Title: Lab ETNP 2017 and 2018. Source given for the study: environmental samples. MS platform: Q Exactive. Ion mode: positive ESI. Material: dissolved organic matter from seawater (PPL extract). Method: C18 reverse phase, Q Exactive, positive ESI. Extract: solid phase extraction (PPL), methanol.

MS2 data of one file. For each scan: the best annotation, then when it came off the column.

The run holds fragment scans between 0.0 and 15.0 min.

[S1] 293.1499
strong (>30%): 293.1501 [C15H21N2O4+ (precursor)] 276.1234 [C15H18NO4+]
medium (5-30%): 248.1284 [C14H18NO3+] 178.1227 [C11H16NO+] 135.1171 [C10H15+] 275.1399 [C15H19N2O3+]
weak (<5%): 247.1452 [C14H19N2O2+] 150.1277 [C10H16N+] 206.1174 [C12H16NO2+] 161.1322 [C12H17+] 169.0738 107.0853 [C8H11+] 124.0758 176.1435 159.1172 204.1389 109.0649 133.1015 220.1333 232.1336 176.1075 138.0916
Result: Composition C15H21N2O4+; not identified further. Eluted at 4.38 min.

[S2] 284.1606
strong (>30%): 284.1609 [C13H22N3O4+ (precursor)]
medium (5-30%): 266.1503 [C13H20N3O3+] 170.0926 [C7H12N3O2+] 248.1397 [C13H18N3O2+]
weak (<5%): 156.0770 [C6H10N3O2+] 222.1605 [C12H20N3O+] 224.1044 [C12H16O4+•] 240.1712 [C12H22N3O2+] 110.0715 [C5H8N3+] 240.1349 [C11H18N3O3+] 126.1028 [C6H12N3+] 204.1500 [C12H18N3+] 180.1141 [C9H14N3O+] 206.1298 [C11H16N3O+] 138.0663 [C6H8N3O+] 112.0870 [C5H10N3+] 111.0804 [C7H11O+] 222.1248 224.1285 239.1411 206.1158 207.1028
Result: Tentative composition C13H22N3O4+. Eluted at 3.57 min.

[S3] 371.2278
strong (>30%): 89.0599 [C4H9O2+ from *CCOCCO] 133.0860 [C6H13O3+ from *CCOCCOCCO]
medium (5-30%): 177.1128 [C8H17O4+ from *CCOCCOCCOCCO] 259.1096 330.1447 148.9682
weak (<5%): 230.1235
Result: C16H34O9, seen as [M+H]+; assigned to Octaethylene glycol, OCCOCCOCCOCCOCCOCCOCCOCCO. Likely class: Organooxygen compounds. Eluted at 3.65 min.
Possible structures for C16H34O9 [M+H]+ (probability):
- Octaethylene glycol, OCCOCCOCCOCCOCCOCCOCCOCCO, p=0.90
- other, p=0.10

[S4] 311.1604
strong (>30%): 294.1339 [C15H20NO5+] 265.1548 [C14H21N2O3+] 138.0915 [C8H12NO+] 238.1078 [C12H16NO4+] 149.0961 [C10H13O+]
medium (5-30%): 311.1621 [C15H23N2O5+ (precursor)] 266.1377 123.0804 [C8H11O+] 195.1013 [C11H15O3+] 248.1284 [C14H18NO3+] 111.0441 [C6H7O2+] 140.1069 [C8H14NO+] 205.1229 [C13H17O2+] 293.1427 192.1023 [C11H14NO2+] 128.0704 [C6H10NO2+]
weak (<5%): 237.1599 [C13H21N2O2+] 194.1171 222.1482 220.1324 154.0503 126.0554
Result: Composition C15H23N2O5+; not identified further. Eluted at 4.32 min.

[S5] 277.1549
strong (>30%): 277.1550 [C15H21N2O3+ (precursor)]
medium (5-30%): 87.0442 [C4H7O2+] 152.1072 [C9H14NO+] 140.0707 [C7H10NO2+] 138.0913 [C8H12NO+]
weak (<5%): 260.1284 [C15H18NO3+] 105.0548 [C4H9O3+] 124.0758 [C7H10NO+] 140.1070 [C8H14NO+] 155.0704 [C8H11O3+] 259.1422 204.1381 [C13H18NO+] 138.0550 [C7H8NO2+] 249.1589 173.0811 189.1277 [C13H17O+] 204.1026 [C12H14NO2+] 112.0758 [C6H10NO+] 212.9488 230.9572 232.1336 [C14H18NO2+] 95.0854 [C7H11+]
Result: Composition C15H21N2O3+; not identified further. Eluted at 4.98 min.

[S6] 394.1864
strong (>30%): 359.1493 [C20H23O6+] 394.1864 [C20H28NO7+ (precursor)]
medium (5-30%): 313.1433 [C19H21O4+] 331.1540 [C19H23O5+] 190.1352 [C13H18O+•] 295.1336 [C19H19O3+] 189.1275 [C13H17O+] 341.1388 [C20H21O5+] 187.1117 [C13H15O+]
weak (<5%): 285.1491 [C18H21O3+] 323.1278 269.1544 257.1544 267.1383 191.1426 377.1602 227.1431 376.1748 246.1473 358.1684 197.0968 277.1234
Result: Composition C20H28NO7+; not identified further. Eluted at 4.64 min.

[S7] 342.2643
strong (>30%): 342.2643 [C19H36NO4+ (precursor)] 256.1911 [C14H26NO3+] 274.2016 [C14H28NO4+]
medium (5-30%): 214.1441 [C11H20NO3+] 238.1807 [C14H24NO2+] 116.0707 [C5H10NO2+] 272.1857 [C14H26NO4+] 123.1170 [C9H15+]
weak (<5%): 196.1333 [C11H18NO2+] 136.0758 [C8H10NO+] 200.1646 [C11H22NO2+] 98.0601 [C5H8NO+] 154.0864 81.0702 110.0964 254.1754 152.1436 297.1440 279.1337 195.1255 301.0739 87.0444
Result: Tentative composition C19H36NO4+. Eluted at 3.78 min.

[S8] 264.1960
strong (>30%): 264.1963 [C16H26NO2+ (precursor)]
medium (5-30%): 121.1013 [C9H13+] 124.1122 [C8H14N+] 98.0965 [C6H12N+] 107.0856 [C8H11+] 149.0963 [C10H13O+]
weak (<5%): 167.1066 [C10H15O2+] 123.1168 [C9H15+] 220.2065 [C15H26N+] 165.1515 246.1861 [C16H24NO+] 136.1121 [C9H14N+] 246.1488 93.0701 91.0544 81.0701 84.0817
Result: Composition C16H26NO2+; not identified further. Eluted at 4.08 min.

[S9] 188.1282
strong (>30%): 170.1177 [C9H16NO2+] 125.0962 [C8H13O+]
medium (5-30%): 107.0856 [C8H11+] 97.1013 [C7H13+] 135.0804 [C9H11O+] 153.0911 [C9H13O2+] 142.1227 [C8H16NO+] 124.1122 [C8H14N+] 83.0857 [C6H11+] 79.0544 [C6H7+] 152.1069 [C9H14NO+] 93.0701 [C7H9+]
weak (<5%): 171.1018 [C9H15O3+] 109.1012 81.0699 111.0805 86.0601 100.1121 146.0599 100.0756
Result: Likely formula C9H17NO3 ([M+H]+, ion C9H18NO3+). Likely class: Fatty Acyls. Eluted at 4.11 min.
Possible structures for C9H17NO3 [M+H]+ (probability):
- 9-amino-9-oxononanoic acid, NC(=O)CCCCCCCC(=O)O, p=0.33
- 8-amino-7-oxononanoic acid, CC(N)C(=O)CCCCCC(=O)O, p=0.07
- 8-amino-2-methyl-8-oxooctanoic acid, CC(CCCCCC(N)=O)C(=O)O, p=0.05
- other, p=0.55

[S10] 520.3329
strong (>30%): 89.0598 [C4H9O2+ from *CCOCCO] 133.0860 [C6H13O3+ from *CCOCCOCCO]
medium (5-30%): 177.1126 [C8H17O4+ from *CCOCCOCCOCCO] 87.0444 [C4H7O2+] 503.3062 [C22H47O12+]
weak (<5%): 221.1378 [C10H21O5+ from *CCOCCOCCOCCOCCO] 209.9675
Result: Neutral formula C22H46O12 ([M+NH4]+); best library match undecaethylene glycol, SMILES OCCOCCOCCOCCOCCOCCOCCOCCOCCOCCOCCO. Belongs to Organooxygen compounds. Eluted at 4.29 min.

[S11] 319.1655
strong (>30%): 319.1655 [C17H23N2O4+ (precursor)] 202.1228 [C13H16NO+] 274.1440 [C16H20NO3+] 302.1391 [C17H20NO4+]
weak (<5%): 301.1560 228.1379 [C15H18NO+] 188.1073 [C12H14NO+] 256.1340 259.1424 284.1284 174.1276 255.1381 120.0808 171.1165 273.1488 257.1649 246.1507 150.0912 223.1105 213.1279 187.0978 227.1431
Result: Likely formula C17H22N2O4 ([M+H]+, ion C17H23N2O4+). Eluted at 4.96 min.

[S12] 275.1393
strong (>30%): 258.1129 [C15H16NO3+]
medium (5-30%): 275.1395 [C15H19N2O3+ (precursor)] 210.9510
weak (<5%): 202.1239 257.0923 138.0546 228.9617 230.1178 84.9596 93.0699 110.0600 257.1287
Result: Composition C15H19N2O3+; not identified further. Eluted at 3.93 min.

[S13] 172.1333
strong (>30%): 109.1013 [C8H13+]
medium (5-30%): 155.1068 [C9H15O2+] 148.9772 119.0856 [C9H11+] 95.0856 [C7H11+] 137.0962 [C9H13O+] 83.0857 [C6H11+]
weak (<5%): 81.0701 [C6H9+] 111.0806 91.0543 93.0699 130.9664 125.9611 172.1331 [C9H18NO2+ (precursor)] 85.0650 107.9506 107.0855
Result: Composition C9H18NO2+; not identified further. Eluted at 4.07 min.

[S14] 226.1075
strong (>30%): 208.0970 [C11H14NO3+] 226.1076 [C11H16NO4+ (precursor)]
medium (5-30%): 162.0074 84.9599 193.0734
weak (<5%): 143.9969 165.0784 161.9700 211.0836 117.9797 180.0181 102.9703 192.0638 180.1022 150.0553 164.0709 120.9808 114.9564 116.9717
Result: Likely formula C11H15NO4 ([M+H]+, ion C11H16NO4+). Eluted at 4.12 min.

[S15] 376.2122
strong (>30%): 376.2124 [C21H30NO5+ (precursor)]
medium (5-30%): 358.2021 [C21H28NO4+] 298.1804 [C19H24NO2+] 316.1920 [C19H26NO3+] 340.1914 [C21H26NO3+]
weak (<5%): 280.1698 [C19H22NO+] 312.1954 [C20H26NO2+] 330.2077 80.0495 [C5H6N+] 358.1621 322.1802 [C21H24NO2+] 314.2121 [C20H28NO2+] 199.1114 [C14H15O+] 335.1529 173.0969 294.1842 93.0699 154.0862 270.1842 133.1006 99.8607 107.0857
Result: Likely formula C21H29NO5 ([M+H]+, ion C21H30NO5+). Eluted at 5.01 min.

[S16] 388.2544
strong (>30%): 89.0599 [C4H9O2+ from *CCOCCO] 133.0861 [C6H13O3+ from *CCOCCOCCO]
medium (5-30%): 371.2281 [C16H35O9+] 177.1124 [C8H17O4+ from *CCOCCOCCOCCO]
weak (<5%): 87.0443 [C4H7O2+] 283.1759 327.2021 221.1390 388.2517 [C16H38NO9+ (precursor)] 131.0705 107.0704 239.1485
Result: C16H34O9, seen as [M+NH4]+; assigned to Octaethylene glycol, OCCOCCOCCOCCOCCOCCOCCOCCO. Likely class: Organooxygen compounds. Eluted at 3.64 min.
Possible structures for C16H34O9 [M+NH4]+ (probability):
- Octaethylene glycol, OCCOCCOCCOCCOCCOCCOCCOCCO, p=0.91
- other, p=0.09

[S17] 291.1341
strong (>30%): 291.1346 [C15H19N2O4+ (precursor)]
medium (5-30%): 274.1077 [C15H16NO4+] 121.0649 [C8H9O+] 273.1241 [C15H17N2O3+]
weak (<5%): 246.1119 [C14H16NO3+] 273.1618 248.1290 [C14H18NO3+] 228.1029 [C14H14NO2+] 232.1345 162.0920 [C10H12NO+] 204.1016 [C12H14NO2+] 202.1239 247.1819 148.0758 [C9H10NO+] 245.1294 [C14H17N2O2+] 230.1184 [C14H16NO2+] 200.1069 [C13H14NO+] 124.0759 [C7H10NO+] 91.0544 [C7H7+] 188.1073 [C12H14NO+] 159.1172 [C12H15+] 256.0981
Result: Composition C15H19N2O4+; not identified further. Eluted at 3.33 min.

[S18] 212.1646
strong (>30%): 195.1619 212.1647 [C12H22NO2+ (precursor)] 180.1384 [C11H18NO+]
medium (5-30%): 88.9527 194.1541 [C12H20NO+] 151.1357
weak (<5%): 166.1591 [C11H20N+] 147.9897 178.1592 152.1433 166.1226 106.9632 194.1160 176.1442 162.1278 167.1308 124.9739 167.1675 168.1386 129.9794 136.1128
Result: Composition C12H22NO2+; not identified further. Eluted at 3.98 min.

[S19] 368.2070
strong (>30%): 351.1810 [C19H27O6+] 305.1744 [C18H25O4+] 287.1644 [C18H23O3+] 333.1703 [C19H25O5+]
medium (5-30%): 229.1225 259.1691 [C17H23O2+] 315.1596 [C19H23O4+] 333.1330 351.1432 269.1540 [C18H21O2+] 287.1293 305.1388 [C17H21O5+] 368.2074 [C19H30NO6+ (precursor)] 315.1233 173.1328 [C13H17+] 241.1589 [C17H21O+] 201.1273 [C14H17O+] 350.1601 173.0967 [C12H13O+] 147.0804 [C10H11O+] 227.1066
weak (<5%): 271.1695 [C18H23O2+]
Result: Likely formula C19H26O6 ([M+NH4]+, ion C19H30NO6+). Eluted at 5.04 min.

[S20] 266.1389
strong (>30%): 188.1071 [C12H14NO+] 248.1283 [C14H18NO3+] 202.1227 [C13H16NO+]
medium (5-30%): 203.1288 266.1387 [C14H20NO4+ (precursor)] 145.1011 [C11H13+] 230.1181 [C14H16NO2+] 159.1163 [C12H15+] 185.0962 [C13H13O+] 160.1122 [C11H14N+] 157.1007 [C12H13+]
weak (<5%): 220.1336 [C13H18NO2+] 204.1384 [C13H18NO+] 249.1348 93.0699 [C7H9+] 187.0990 154.0501 160.0758 133.1015 205.1225 220.1566 174.1276
Result: Composition C14H20NO4+; not identified further. Eluted at 5.03 min.

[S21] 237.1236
strong (>30%): 237.1237 [C12H17N2O3+ (precursor)] 164.1072 [C10H14NO+] 192.1020 [C11H14NO2+]
medium (5-30%): 98.0601 [C5H8NO+] 140.0706 [C7H10NO2+] 166.1230 [C10H16NO+] 96.0445 [C5H6NO+]
weak (<5%): 209.1285 [C11H17N2O2+] 220.0967 [C12H14NO3+] 219.1129 [C12H15N2O2+] 136.1119 [C9H14N+] 172.9774 191.1181 [C11H15N2O+] 219.1498 121.1010 [C9H13+] 93.0698 97.0523 122.0600 122.0965 138.1279 105.0704 110.0600
Result: Composition C12H17N2O3+; not identified further. Eluted at 4.04 min.

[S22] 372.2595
strong (>30%): 89.0599 [C4H9O2+] 133.0861 [C6H13O3+] 327.2020 [C14H31O8+]
medium (5-30%): 177.1126 [C8H17O4+] 331.1242 283.1762 [C12H27O7+] 239.1499 [C10H23O6+]
weak (<5%): 221.1385 372.2609 [C16H38NO8+ (precursor)] 354.1815 355.1798 87.0446 107.0705 198.8573
Result: Likely formula C16H34O8 ([M+NH4]+, ion C16H38NO8+). Likely class: Organooxygen compounds. Eluted at 3.35 min.
Possible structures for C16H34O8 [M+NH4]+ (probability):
- CCOCCOCCOCCOCCOCCOCCOCCO, p=0.20
- other, p=0.80

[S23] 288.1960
strong (>30%): 288.1958 [C18H26NO2+ (precursor)] 150.1279 [C10H16N+]
weak (<5%): 247.1572
Result: Composition C18H26NO2+; not identified further. Eluted at 4.06 min.
